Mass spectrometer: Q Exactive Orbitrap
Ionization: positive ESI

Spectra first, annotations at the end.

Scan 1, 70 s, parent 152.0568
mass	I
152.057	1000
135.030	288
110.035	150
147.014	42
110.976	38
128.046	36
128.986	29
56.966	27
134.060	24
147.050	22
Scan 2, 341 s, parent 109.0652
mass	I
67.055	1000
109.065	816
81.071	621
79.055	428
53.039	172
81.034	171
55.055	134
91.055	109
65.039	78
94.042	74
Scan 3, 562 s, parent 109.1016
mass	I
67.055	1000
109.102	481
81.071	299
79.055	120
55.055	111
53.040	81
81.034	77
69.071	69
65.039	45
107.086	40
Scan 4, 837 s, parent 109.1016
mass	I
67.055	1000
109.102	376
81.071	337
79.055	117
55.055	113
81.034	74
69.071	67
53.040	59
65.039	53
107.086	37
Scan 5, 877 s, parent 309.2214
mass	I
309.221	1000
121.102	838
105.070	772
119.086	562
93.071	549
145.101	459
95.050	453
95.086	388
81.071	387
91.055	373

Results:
1 (152.0568): The ion is C5H6N5O+.
Annotated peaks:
152.057 = C5H6N5O+ (precursor)
135.030 = C5H3N4O+ loss of NH3
110.035 = C4H4N3O+ loss of CH2N2
2 (109.0652): Likely formula C7H8O ([M+H]+, ion C7H9O+).
Annotated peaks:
109.065 = C7H9O+ (precursor)
91.055 = C7H7+ loss of H2O
81.071 = C6H9+ loss of CO
81.034 = C5H5O+ loss of C2H4
79.055 = C6H7+ loss of CH2O
67.055 = C5H7+ loss of C2H2O
65.039 = C5H5+ loss of C2H4O
55.055 = C4H7+ loss of C3H2O
53.039 = C4H5+ loss of C3H4O
3 (109.1016): The ion is C8H13+.
Annotated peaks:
109.102 = C8H13+ (precursor)
81.071 = C6H9+ loss of C2H4
79.055 = C6H7+ loss of C2H6
69.071 = C5H9+ loss of C3H4
67.055 = C5H7+ loss of C3H6
65.039 = C5H5+ loss of C3H8
55.055 = C4H7+ loss of C4H6
53.040 = C4H5+ loss of C4H8
4 (109.1016): The ion is C8H13+.
Annotated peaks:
109.102 = C8H13+ (precursor)
81.071 = C6H9+ loss of C2H4
79.055 = C6H7+ loss of C2H6
69.071 = C5H9+ loss of C3H4
67.055 = C5H7+ loss of C3H6
65.039 = C5H5+ loss of C3H8
55.055 = C4H7+ loss of C4H6
53.040 = C4H5+ loss of C4H8
5 (309.2214): The ion is C22H29O+.
Candidates, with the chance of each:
CC(C=CC=C(C)C=CC1C(C)=CC(O)CC1(C)C)=CC=CC=O as [M+H-H2O]+: 0.19
CC(C=CC=C(C)C=CC=CC1=C(C)C=CCC1(C)C)=CC=O as [M+H]+: 0.11
2,6,11,15-tetramethyloctadeca-2,4,6,8,10,12,14,16-octaenal, CC=CC(C)=CC=CC(C)=CC=CC=C(C)C=CC=C(C)C=O as [M+H]+: 0.04
something else: 0.66
Annotated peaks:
309.221 = C22H29O+ (precursor)
145.101 = C11H13+
121.102 = C9H13+
119.086 = C9H11+
105.070 = C8H9+
95.086 = C7H11+
95.050 = C6H7O+
93.071 = C7H9+
91.055 = C7H7+
81.071 = C6H9+
